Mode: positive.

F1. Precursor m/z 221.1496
mz:70.0654 int:93 id:C4H8N+, mz:72.0810 int:999 id:C4H10N+, mz:73.0844 int:49,
mz:84.0809 int:51 id:C5H10N+, mz:89.1073 int:25, mz:100.0243 int:32,
mz:143.1180 int:21, mz:144.1019 int:56 id:C7H14NO2+, mz:150.0912 int:22,
mz:168.1018 int:161 id:C9H14NO2+, mz:179.9798 int:84, mz:185.1283 int:108 id:C9H17N2O2+,
mz:186.1124 int:287 id:C9H16NO3+, mz:187.1157 int:33, mz:197.9910 int:92,
mz:203.1389 int:87 id:C9H19N2O3+, mz:204.1231 int:168 id:C9H18NO4+, mz:221.1496 int:263 id:precursor
Assignment: Ion C9H21N2O4+, likely [M+H]+ of C9H20N2O4; structure open. Observed at 0.2 min.
Structure candidates for C9H20N2O4 [M+H]+, most likely first: 18% NCCCCNCC(=O)C(O)C(O)CO (in silico); 7% 2-(4-aminobutylamino)oxane-3,4,5-triol, NCCCCNC1OCC(O)C(O)C1O; 75% none of these

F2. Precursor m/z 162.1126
mz:60.0449 int:15 id:C2H6NO+, mz:60.0812 int:205 id:C3H10N+, mz:70.0655 int:10,
mz:72.0447 int:22 id:C3H6NO+, mz:84.0445 int:15 id:C4H6NO+, mz:84.9598 int:19,
mz:85.0285 int:64 id:C4H5O2+, mz:97.0285 int:16, mz:98.0600 int:30 id:C5H8NO+,
mz:102.0913 int:85 id:C5H12NO+, mz:103.0389 int:257 id:C4H7O3+, mz:104.0422 int:12,
mz:116.0706 int:13 id:C5H10NO2+, mz:117.0504 int:10, mz:130.0862 int:21 id:C6H12NO2+,
mz:144.0655 int:24, mz:144.1018 int:19 id:C7H14NO2+, mz:162.1125 int:999 id:precursor
Assignment: The ion is C7H16NO3+. Observed at 0.3 min.

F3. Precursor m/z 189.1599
mz:60.0812 int:455 id:C3H10N+, mz:72.0811 int:793 id:C4H10N+, mz:76.0759 int:168 id:C3H10NO+,
mz:84.0809 int:999 id:C5H10N+, mz:100.0756 int:648 id:C5H10NO+, mz:114.8930 int:66,
mz:117.1022 int:111 id:C5H13N2O+, mz:119.0301 int:82, mz:129.1021 int:130 id:C6H13N2O+,
mz:130.0498 int:67, mz:130.0862 int:951 id:C6H12NO2+, mz:131.0896 int:64,
mz:144.1130 int:66, mz:147.0250 int:322, mz:161.0520 int:73,
mz:165.0356 int:60, mz:171.1491 int:298 id:C9H19N2O+, mz:189.1597 int:500 id:precursor
Assignment: The ion is C9H21N2O2+. Observed at 0.3 min.

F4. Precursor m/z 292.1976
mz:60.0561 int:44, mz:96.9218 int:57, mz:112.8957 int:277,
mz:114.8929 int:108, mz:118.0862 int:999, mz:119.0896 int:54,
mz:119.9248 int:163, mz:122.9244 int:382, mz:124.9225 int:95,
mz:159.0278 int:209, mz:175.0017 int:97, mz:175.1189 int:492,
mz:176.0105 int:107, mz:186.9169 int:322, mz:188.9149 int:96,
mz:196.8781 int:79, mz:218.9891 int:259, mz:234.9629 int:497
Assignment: Unknown. Observed at 0.3 min.

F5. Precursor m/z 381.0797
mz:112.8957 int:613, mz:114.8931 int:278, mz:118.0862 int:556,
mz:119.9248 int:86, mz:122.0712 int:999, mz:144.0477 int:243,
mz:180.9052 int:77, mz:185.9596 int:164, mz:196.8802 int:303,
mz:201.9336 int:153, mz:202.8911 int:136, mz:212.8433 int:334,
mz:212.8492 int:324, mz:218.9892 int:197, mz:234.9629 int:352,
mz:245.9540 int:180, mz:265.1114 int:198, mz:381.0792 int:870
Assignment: Unknown. Observed at 0.3 min.

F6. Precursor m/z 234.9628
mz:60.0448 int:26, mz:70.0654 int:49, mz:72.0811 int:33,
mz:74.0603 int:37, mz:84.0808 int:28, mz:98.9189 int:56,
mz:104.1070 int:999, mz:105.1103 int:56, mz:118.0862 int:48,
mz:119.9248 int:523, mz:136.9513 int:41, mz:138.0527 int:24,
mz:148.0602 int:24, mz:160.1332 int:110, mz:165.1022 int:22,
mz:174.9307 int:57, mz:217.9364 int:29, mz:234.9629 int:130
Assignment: Unassigned. Observed at 0.3 min.

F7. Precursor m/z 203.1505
mz:60.0448 int:113 id:C2H6NO+, mz:60.0812 int:99 id:C3H10N+, mz:70.0654 int:811 id:C4H8N+,
mz:71.0494 int:98 id:C4H7O+, mz:71.0606 int:266 id:C3H7N2+, mz:84.0808 int:95 id:C5H10N+,
mz:85.0285 int:479 id:C4H5O2+, mz:87.9770 int:150, mz:88.0869 int:426 id:C3H10N3+,
mz:100.0756 int:132 id:C5H10NO+, mz:115.0865 int:109 id:C5H11N2O+, mz:116.0705 int:945 id:C5H10NO2+,
mz:126.0548 int:110, mz:138.0549 int:192, mz:145.0494 int:97,
mz:158.1288 int:459 id:C7H16N3O+, mz:172.1079 int:167 id:C7H14N3O2+, mz:203.1505 int:999 id:precursor
Assignment: Ion C8H19N4O2+, likely [M+H]+ of C8H18N4O2; structure open. Likely class: Carboxylic acids and derivatives. Observed at 0.3 min.
Structure candidates for C8H18N4O2 [M+H]+, most likely first: 22% Symmetric dimethylarginine, CN=C(NC)NCCCC(N)C(=O)O; 78% none of these

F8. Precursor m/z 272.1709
mz:60.0560 int:137, mz:70.0654 int:704 id:C4H8N+ pyrrolinium (proline/pyrrolidine immonium), mz:98.0601 int:39 id:C5H8NO+,
mz:110.0713 int:54 id:C5H8N3+, mz:112.0869 int:129 id:C5H10N3+, mz:114.0661 int:47 id:C4H8N3O+,
mz:116.0706 int:250 id:C5H10NO2+, mz:123.0552 int:46 id:C6H7N2O+, mz:141.0657 int:127 id:C6H9N2O2+,
mz:157.1084 int:85 id:C6H13N4O+, mz:158.0924 int:81 id:C6H12N3O2+, mz:166.0975 int:42 id:C8H12N3O+,
mz:175.1189 int:368 id:C6H15N4O2+, mz:195.1127 int:62 id:C10H15N2O2+, mz:213.1232 int:185 id:C10H17N2O3+,
mz:254.1609 int:75 id:C11H20N5O2+, mz:255.1446 int:122 id:C11H19N4O3+, mz:272.1712 int:999 id:precursor
Assignment: [M+H]+ of Prolylarginine (C11H21N5O3); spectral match. N=C(N)NCCCC(NC(=O)C1CCCN1)C(=O)O. Observed at 0.3 min.

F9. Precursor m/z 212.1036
mz:70.0654 int:654 id:C4H8N+, mz:76.0759 int:34, mz:109.0760 int:285 id:C6H9N2+,
mz:110.0712 int:69 id:C5H8N3+, mz:116.0705 int:177 id:C5H10NO2+, mz:123.0916 int:42 id:C7H11N2+,
mz:124.0869 int:999 id:C6H10N3+, mz:125.0905 int:63, mz:138.0549 int:736 id:C7H8NO2+,
mz:153.0659 int:37, mz:166.0975 int:465 id:C8H12N3O+, mz:167.1017 int:42,
mz:170.0924 int:440 id:C7H12N3O2+, mz:171.0954 int:35, mz:194.0926 int:96 id:C9H12N3O2+,
mz:195.0757 int:53 id:C9H11N2O3+, mz:196.0607 int:44, mz:212.1032 int:430 id:precursor
Assignment: Ion C9H14N3O3+, likely [M+H]+ of C9H13N3O3; structure open. Likely class: Carboxylic acids and derivatives. Observed at 0.3 min.
Structure candidates for C9H13N3O3 [M+H]+, most likely first: 7% N-Acetyl-1-methyl-histidine, CC(=O)NC(Cc1cn(C)cn1)C(=O)O; 5% N-Acetyl-3-methylhistidine, CC(=O)NC(Cc1cncn1C)C(=O)O; 88% none of these

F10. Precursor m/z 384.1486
mz:61.0401 int:97, mz:72.0810 int:161 id:C4H10N+, mz:84.0445 int:117 id:C4H6NO+,
mz:84.0809 int:133 id:C5H10N+, mz:86.0965 int:95 id:C5H12N+, mz:97.0283 int:85 id:C5H5O2+,
mz:110.0712 int:627, mz:126.0549 int:447 id:C6H8NO2+, mz:138.0549 int:999 id:C7H8NO2+,
mz:144.0654 int:229 id:C6H10NO3+, mz:152.0567 int:115, mz:156.0768 int:131,
mz:168.0655 int:394 id:C8H10NO3+, mz:186.0760 int:406 id:C8H12NO4+, mz:204.0866 int:884 id:C8H14NO5+,
mz:222.0975 int:144 id:C8H16NO6+, mz:223.1554 int:127, mz:251.1502 int:95 id:C11H23O6+
Assignment: [M+H]+ of C14H25NO11: Gal.beta.1-4GlcNAc, CC(=O)NC1C(O)OC(CO)C(OC2OC(CO)C(O)C(O)C2O)C1O, or an isomer much like it. Observed at 0.3 min.
Structure candidates for C14H25NO11 [M+H]+, most likely first: 26% Gal.beta.1-4GlcNAc, CC(=O)NC1C(O)OC(CO)C(OC2OC(CO)C(O)C(O)C2O)C1O; 14% Glycan Lacto-N-biose, CC(=O)NC1C(O)OC(CO)C(O)C1OC1OC(CO)C(O)C(O)C1O; 7% beta-Galp-(1->6)-GlcNAcp, CC(=O)NC1C(O)OC(COC2OC(CO)C(O)C(O)C2O)C(O)C1O; 3% beta-GalpNAc-(1->2)-Galp, CC(=O)NC1C(OC2C(O)OC(CO)C(O)C2O)OC(CO)C(O)C1O; 50% none of these

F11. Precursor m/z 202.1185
mz:60.0448 int:51, mz:70.0654 int:999 id:C4H8N+, mz:71.0494 int:265,
mz:71.0606 int:515 id:C3H7N2+, mz:86.0965 int:30, mz:88.0757 int:203,
mz:88.0869 int:85 id:C3H10N3+, mz:98.0600 int:90, mz:100.0756 int:28,
mz:114.0549 int:79 id:C5H8NO2+, mz:115.0389 int:32 id:C5H7O3+, mz:115.0865 int:33,
mz:116.0705 int:215, mz:130.0498 int:45, mz:140.1179 int:67 id:C7H14N3+,
mz:158.1288 int:146 id:C7H16N3O+, mz:174.1238 int:34 id:C7H16N3O2+, mz:202.1185 int:824 id:precursor
Assignment: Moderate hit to 2-Oxo-5-(3,3-dimethylguanidine-1-yl)pentanoic acid, C(CCNC(=N)N(C)C)C(=O)C(=O)O; C8H15N3O3 as [M+H]+. The formula is firmer than the structure. Observed at 0.4 min.

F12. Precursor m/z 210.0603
mz:70.0654 int:112 id:C4H8N+, mz:84.0809 int:160, mz:86.0965 int:129,
mz:87.0441 int:584 id:C4H7O2+, mz:123.0916 int:403, mz:124.0428 int:418,
mz:127.0389 int:108, mz:129.0182 int:999 id:C5H5O4+, mz:139.0025 int:203,
mz:147.0287 int:460 id:C5H7O5+, mz:150.0550 int:945, mz:151.0865 int:126,
mz:157.0132 int:446 id:C6H5O5+, mz:164.0706 int:104, mz:175.0238 int:144 id:C6H7O6+,
mz:192.0655 int:200, mz:193.0967 int:363, mz:193.1335 int:371
Assignment: The ion is C6H12NO7+. Observed at 0.4 min.
Structure candidates for C6H8O7 [M+NH4]+, most likely first: 16% Citric acid, O=C(O)CC(O)(CC(=O)O)C(=O)O; 3% Glucaro-1,4-lactone, O=C1OC(C(O)C(=O)O)C(O)C1O; 81% none of these

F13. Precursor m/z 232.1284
mz:60.0448 int:173 id:C2H6NO+, mz:70.0291 int:131 id:C3H4NO+, mz:70.0654 int:262 id:C4H8N+,
mz:72.0810 int:763 id:C4H10N+, mz:84.0809 int:999 id:C5H10N+, mz:86.0601 int:221 id:C4H8NO+,
mz:86.0965 int:851 id:C5H12N+, mz:88.0393 int:163 id:C3H6NO2+, mz:114.0662 int:187 id:C4H8N3O+,
mz:118.0861 int:239 id:C5H12NO2+, mz:127.0865 int:468 id:C6H11N2O+, mz:128.0705 int:923 id:C6H10NO2+,
mz:129.1021 int:214 id:C6H13N2O+, mz:173.0921 int:637 id:C7H13N2O3+, mz:187.1075 int:372 id:C8H15N2O3+,
mz:200.1030 int:182 id:C8H14N3O3+, mz:215.1025 int:434 id:C9H15N2O4+, mz:232.1310 int:336 id:precursor
Assignment: Formula only (level 4): C9H17N3O4, [M+H]+. Observed at 0.5 min.

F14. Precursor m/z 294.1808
mz:70.0654 int:61 id:C4H8N+, mz:84.0809 int:999 id:C5H10N+, mz:85.0842 int:53,
mz:86.0965 int:103 id:C5H12N+, mz:116.0705 int:55 id:C5H10NO2+, mz:120.0807 int:149 id:C8H10N+,
mz:129.1022 int:269 id:C6H13N2O+, mz:130.0498 int:65 id:C5H8NO3+, mz:130.0863 int:75 id:C6H12NO2+,
mz:132.1019 int:55 id:C6H14NO2+, mz:147.0764 int:92 id:C5H11N2O3+, mz:147.1127 int:87 id:C6H15N2O2+,
mz:152.0708 int:51 id:C8H10NO2+, mz:230.1387 int:107, mz:258.1330 int:96,
mz:276.1438 int:152, mz:277.1535 int:86 id:C15H21N2O3+, mz:294.1815 int:168 id:precursor
Assignment: The ion is C15H24N3O3+. Observed at 0.5 min.

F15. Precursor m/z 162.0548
mz:69.0338 int:11 id:C4H5O+, mz:84.9597 int:15, mz:87.0441 int:34,
mz:100.0756 int:20, mz:102.0549 int:10, mz:106.0651 int:12 id:C7H8N+,
mz:116.0165 int:17, mz:116.0494 int:41 id:C8H6N+, mz:120.0807 int:22,
mz:120.9953 int:12, mz:134.0600 int:112 id:C8H8NO+, mz:135.0634 int:12,
mz:139.0289 int:11, mz:139.9820 int:24, mz:144.0444 int:59 id:C9H6NO+,
mz:145.0760 int:10, mz:146.0600 int:34, mz:162.0550 int:999 id:precursor
Assignment: Ion C9H8NO2+, likely [M+H]+ of C9H7NO2; structure open. Observed at 0.5 min.
Structure candidates for C9H7NO2 [M+H]+, most likely first: 10% 4,6-Dihydroxyquinoline, O=c1cc[nH]c2ccc(O)cc12; 7% Quinoline-4,8-diol, Oc1ccnc2c(O)cccc12; 5% 2,8-Quinolinediol, O=c1ccc2cccc(O)c2[nH]1; 78% none of these

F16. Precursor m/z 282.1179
mz:70.0654 int:104 id:C4H8N+, mz:74.0603 int:276 id:C3H8NO+, mz:84.0808 int:140 id:C5H10N+,
mz:89.0597 int:95 id:C4H9O2+, mz:110.0601 int:55 id:C6H8NO+, mz:120.0807 int:999 id:C8H10N+,
mz:121.0841 int:117, mz:130.0863 int:67 id:C6H12NO2+, mz:136.0617 int:706 id:C5H6N5+,
mz:137.0457 int:393 id:C5H5N4O+, mz:150.0774 int:715 id:C6H8N5+, mz:151.0615 int:282 id:C6H7N4O+,
mz:165.0546 int:65, mz:166.0724 int:947 id:C6H8N5O+, mz:167.0748 int:56,
mz:182.0811 int:153 id:C9H12NO3+, mz:195.1096 int:61, mz:282.1194 int:109 id:precursor
Assignment: The ion is C11H16N5O4+. Observed at 0.5 min.

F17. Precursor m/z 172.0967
mz:60.0448 int:19, mz:69.0702 int:999 id:C5H9+, mz:70.0735 int:61,
mz:76.0395 int:928 id:C2H6NO2+, mz:77.0428 int:23, mz:84.0808 int:18,
mz:86.0965 int:61 id:C5H12N+, mz:97.0648 int:94 id:C6H9O+, mz:114.0913 int:26,
mz:125.0709 int:77, mz:126.0913 int:291 id:C7H12NO+, mz:127.0947 int:23,
mz:130.0861 int:17, mz:150.0070 int:28, mz:153.0658 int:107,
mz:154.0861 int:30, mz:156.1384 int:15, mz:172.0967 int:649 id:precursor
Assignment: The ion is C8H14NO3+. Observed at 0.5 min.

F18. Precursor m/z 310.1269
mz:70.0654 int:154 id:C4H8N+, mz:84.0445 int:107 id:C4H6NO+, mz:84.0809 int:91 id:C5H10N+,
mz:112.0757 int:157 id:C6H10NO+, mz:120.0807 int:999 id:C8H10N+, mz:132.0807 int:78 id:C9H10N+,
mz:136.0757 int:278 id:C8H10NO+, mz:146.0600 int:104 id:C9H8NO+, mz:165.0546 int:220 id:C9H9O3+,
mz:166.0863 int:644 id:C9H12NO2+, mz:178.0723 int:80, mz:182.0810 int:215 id:C9H12NO3+,
mz:206.0667 int:61 id:C7H12NO6+, mz:213.1233 int:116, mz:247.1072 int:68,
mz:264.1230 int:82 id:C14H18NO4+, mz:292.1172 int:109 id:C15H18NO5+, mz:310.1286 int:112 id:precursor
Assignment: The ion is C15H20NO6+. Observed at 0.6 min.

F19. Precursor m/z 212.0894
mz:70.0654 int:204 id:C4H8N+, mz:72.0811 int:122 id:C4H10N+, mz:84.0809 int:345 id:C5H10N+,
mz:86.0965 int:152 id:C5H12N+, mz:87.0441 int:215 id:C4H7O2+, mz:98.0212 int:132 id:C2H5NNaO2+,
mz:120.0807 int:218 id:C8H10N+, mz:126.0549 int:313 id:C6H8NO2+, mz:126.0913 int:255 id:C7H12NO+,
mz:137.0235 int:112, mz:137.0574 int:347 id:C6H10NaO2+, mz:166.0857 int:118,
mz:167.0814 int:138, mz:167.1288 int:242, mz:177.1023 int:189,
mz:194.0787 int:386 id:C8H13NNaO3+, mz:195.1122 int:277, mz:212.0899 int:999 id:precursor
Assignment: Ion C8H15NNaO4+, likely [M+Na]+ of C8H15NO4; structure open. Another ion of the same compound would help confirm this. Observed at 0.6 min.

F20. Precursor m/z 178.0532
mz:58.0655 int:10, mz:61.0111 int:34, mz:75.0265 int:999 id:C3H7S+,
mz:76.0299 int:35, mz:76.0394 int:245 id:C2H6NO2+, mz:90.0372 int:14,
mz:103.0211 int:139 id:C4H7OS+, mz:108.0476 int:12, mz:114.0912 int:201 id:C6H12NO+,
mz:115.0946 int:14, mz:119.0490 int:24, mz:121.0316 int:24,
mz:132.0476 int:42 id:C5H10NOS+, mz:160.0426 int:16, mz:178.0529 int:20 id:precursor
Assignment: The ion is C6H12NO3S+. Observed at 0.6 min.

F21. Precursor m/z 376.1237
mz:72.0811 int:39, mz:84.0809 int:54, mz:86.0965 int:296,
mz:116.0706 int:57, mz:137.0596 int:115 id:C8H9O2+, mz:143.1179 int:57,
mz:148.0604 int:90, mz:165.0546 int:999 id:C9H9O3+, mz:166.0583 int:98,
mz:183.0651 int:534 id:C9H11O4+, mz:184.0686 int:54, mz:189.1234 int:45,
mz:200.0349 int:43 id:C11H6NO3+, mz:201.1232 int:347, mz:216.1234 int:66 id:C10H18NO4+,
mz:229.1183 int:48, mz:293.1491 int:90, mz:341.1707 int:100
Assignment: The ion is C15H22NO10+. Observed at 0.6 min.

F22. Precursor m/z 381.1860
mz:72.0811 int:531 id:C4H10N+, mz:74.0603 int:377 id:C3H8NO+, mz:86.0965 int:306 id:C5H12N+,
mz:90.0549 int:326 id:C3H8NO2+, mz:98.0600 int:323 id:C5H8NO+, mz:114.0913 int:802 id:C6H12NO+,
mz:116.0705 int:597 id:C5H10NO2+, mz:118.0861 int:290 id:C5H12NO2+, mz:120.0806 int:331 id:C8H10N+,
mz:128.1069 int:248 id:C7H14NO+, mz:136.0758 int:229 id:C8H10NO+, mz:205.0470 int:268,
mz:206.0447 int:968 id:C10H8NO4+, mz:219.1340 int:695 id:C9H19N2O4+, mz:220.1181 int:543 id:C9H18NO5+,
mz:243.1337 int:466 id:C11H19N2O4+, mz:261.1441 int:999 id:C11H21N2O5+, mz:297.1438 int:239 id:C14H21N2O5+
Assignment: Ion C15H29N2O9+, likely [M+H]+ of C15H28N2O9; structure open. Observed at 0.7 min.

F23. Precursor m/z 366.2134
mz:70.0654 int:187 id:C4H8N+, mz:72.0810 int:88 id:C4H10N+, mz:84.0809 int:156 id:C5H10N+,
mz:86.0965 int:231 id:C5H12N+, mz:110.0713 int:931 id:C5H8N3+, mz:116.0706 int:162 id:C5H10NO2+,
mz:132.1019 int:95 id:C6H14NO2+, mz:138.0660 int:166 id:C6H8N3O+, mz:143.1179 int:85 id:C7H15N2O+,
mz:178.1337 int:333 id:C10H16N3+, mz:189.1233 int:101 id:C8H17N2O3+, mz:206.1289 int:76 id:C11H16N3O+,
mz:223.1555 int:913 id:C11H19N4O+, mz:224.1588 int:130, mz:229.1547 int:71 id:C11H21N2O3+,
mz:251.1500 int:999 id:C12H19N4O2+, mz:252.1533 int:145, mz:366.2155 int:108 id:precursor
Assignment: Ion C17H28N5O4+, likely [M+H]+ of C17H27N5O4; structure open. Observed at 0.7 min.
Structure candidates for C17H27N5O4 [M+H]+, most likely first: 44% CC(C)CC(NC(=O)C(N)Cc1cnc[nH]1)C(=O)N1CCCC1C(=O)O; 16% CCC(C)C(NC(=O)C(N)Cc1cnc[nH]1)C(=O)N1CCCC1C(=O)O; 40% none of these

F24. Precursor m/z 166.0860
mz:80.0496 int:34, mz:84.0809 int:160 id:C5H10N+, mz:84.9598 int:543,
mz:102.9702 int:113, mz:107.0491 int:38, mz:108.0443 int:146 id:C6H6NO+,
mz:120.0807 int:999 id:C8H10N+, mz:120.9807 int:34, mz:121.0841 int:88,
mz:123.0442 int:60 id:C7H7O2+, mz:124.0867 int:45, mz:130.0651 int:82 id:C9H8N+,
mz:131.0490 int:34, mz:132.0806 int:34, mz:137.0597 int:113 id:C8H9O2+,
mz:138.0547 int:36, mz:140.0341 int:281, mz:166.0860 int:77 id:precursor
Assignment: The ion is C9H12NO2+. Possibly formed in the source. Observed at 0.7 min.

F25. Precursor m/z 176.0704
mz:70.0653 int:7, mz:73.0651 int:10, mz:76.0395 int:68 id:C2H6NO2+,
mz:97.0648 int:14, mz:103.0540 int:6, mz:123.0803 int:6,
mz:125.0023 int:12, mz:128.9507 int:13, mz:130.0650 int:59 id:C9H8N+,
mz:131.0687 int:6, mz:132.0442 int:8, mz:135.9452 int:6,
mz:140.0497 int:8, mz:141.0909 int:15, mz:146.9613 int:8,
mz:158.0601 int:385 id:C10H8NO+, mz:159.0636 int:47, mz:176.0705 int:999 id:precursor
Assignment: The ion is C10H10NO2+. Observed at 0.7 min.

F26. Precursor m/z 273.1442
mz:70.0654 int:303 id:C4H8N+, mz:72.0810 int:161 id:C4H10N+, mz:84.0809 int:678 id:C5H10N+,
mz:86.0965 int:347 id:C5H12N+, mz:116.0706 int:540 id:C5H10NO2+, mz:126.0913 int:328 id:C7H12NO+,
mz:127.0501 int:144 id:C5H7N2O2+, mz:129.1022 int:247 id:C6H13N2O+, mz:167.1178 int:541 id:C9H15N2O+,
mz:171.0765 int:148 id:C7H11N2O3+, mz:184.1081 int:475, mz:185.1283 int:999 id:C9H17N2O2+,
mz:186.1314 int:117, mz:226.1215 int:120, mz:227.1391 int:778 id:C11H19N2O3+,
mz:231.1341 int:217 id:C10H19N2O4+, mz:255.1338 int:160 id:C12H19N2O4+, mz:273.1451 int:141 id:precursor
Assignment: Ion C12H21N2O5+, likely [M+H]+ of C12H20N2O5; structure open. Likely class: Carboxylic acids and derivatives. Observed at 0.7 min.
Structure candidates for C12H20N2O5 [M+H]+, most likely first: 50% 2-acetamido-6-(4-hydroxy-2-oxopyrrolidin-1-yl)hexanoic acid, CC(=O)NC(CCCCN1CC(O)CC1=O)C(=O)O; 50% none of these

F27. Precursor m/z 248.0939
mz:56.0500 int:212, mz:70.0290 int:192, mz:70.0654 int:211,
mz:79.0544 int:113 id:C6H7+, mz:83.0492 int:149 id:C5H7O+, mz:86.0965 int:754,
mz:104.0529 int:559, mz:107.0491 int:682 id:C7H7O+, mz:116.0706 int:999,
mz:125.0597 int:135 id:C7H9O2+, mz:132.1019 int:351, mz:135.0440 int:411 id:C8H7O2+,
mz:153.0547 int:260 id:C8H9O3+, mz:171.0651 int:525 id:C8H11O4+, mz:201.1232 int:471,
mz:231.0685 int:794 id:C10H15O4S+, mz:232.0722 int:106, mz:248.0931 int:107 id:precursor
Assignment: The ion is C10H18NO4S+. Observed at 0.8 min.

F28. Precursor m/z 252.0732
mz:60.0448 int:206 id:C2H6NO+, mz:70.0654 int:148, mz:84.0809 int:337,
mz:86.0965 int:185, mz:104.1069 int:309, mz:114.0663 int:118,
mz:120.0807 int:319, mz:136.0617 int:636 id:C5H6N5+, mz:137.0458 int:283 id:C5H5N4O+,
mz:138.0526 int:127 id:C5H6N4O+•, mz:148.1120 int:587, mz:162.0775 int:674 id:C7H8N5+,
mz:166.0863 int:396, mz:188.0565 int:221 id:C8H6N5O+, mz:192.0515 int:410 id:C7H6N5O2+,
mz:206.0668 int:257 id:C8H8N5O2+, mz:234.0611 int:195 id:C9H8N5O3+, mz:252.0738 int:999 id:precursor
Assignment: Ion C9H10N5O4+, likely [M+H]+ of C9H9N5O4; structure open. Observed at 0.8 min.
Structure candidates for C9H9N5O4 [M+H]+, most likely first: 44% 2-(9H-purin-6-ylamino)butanedioic acid, O=C(O)CC(Nc1ncnc2[nH]cnc12)C(=O)O; 56% none of these

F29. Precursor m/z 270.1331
mz:56.9652 int:38, mz:67.0546 int:37 id:C5H7+, mz:70.0655 int:50 id:C4H8N+,
mz:72.0811 int:61 id:C4H10N+, mz:84.0809 int:51 id:C5H10N+, mz:85.0649 int:121 id:C5H9O+,
mz:140.0706 int:288 id:C7H10NO2+, mz:148.1121 int:35 id:C10H14N+, mz:164.9859 int:71,
mz:182.9966 int:101, mz:183.1492 int:94, mz:185.0122 int:76,
mz:211.1441 int:268, mz:212.1472 int:45, mz:224.1282 int:297 id:C12H18NO3+,
mz:225.1327 int:37, mz:253.1666 int:35, mz:270.1330 int:999 id:precursor
Assignment: The ion is C13H20NO5+. Another ion of the same compound would help confirm this. Observed at 0.8 min.

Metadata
Species: Mus musculus
MS platform: Q Exactive
Study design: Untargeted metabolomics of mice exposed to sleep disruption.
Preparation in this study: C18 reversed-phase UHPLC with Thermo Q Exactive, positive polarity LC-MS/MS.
Strain: C57BL/6N
Method: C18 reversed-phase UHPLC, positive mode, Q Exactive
Treatment: sleep disruption (group not specified)
Title: ONR MouseStudy
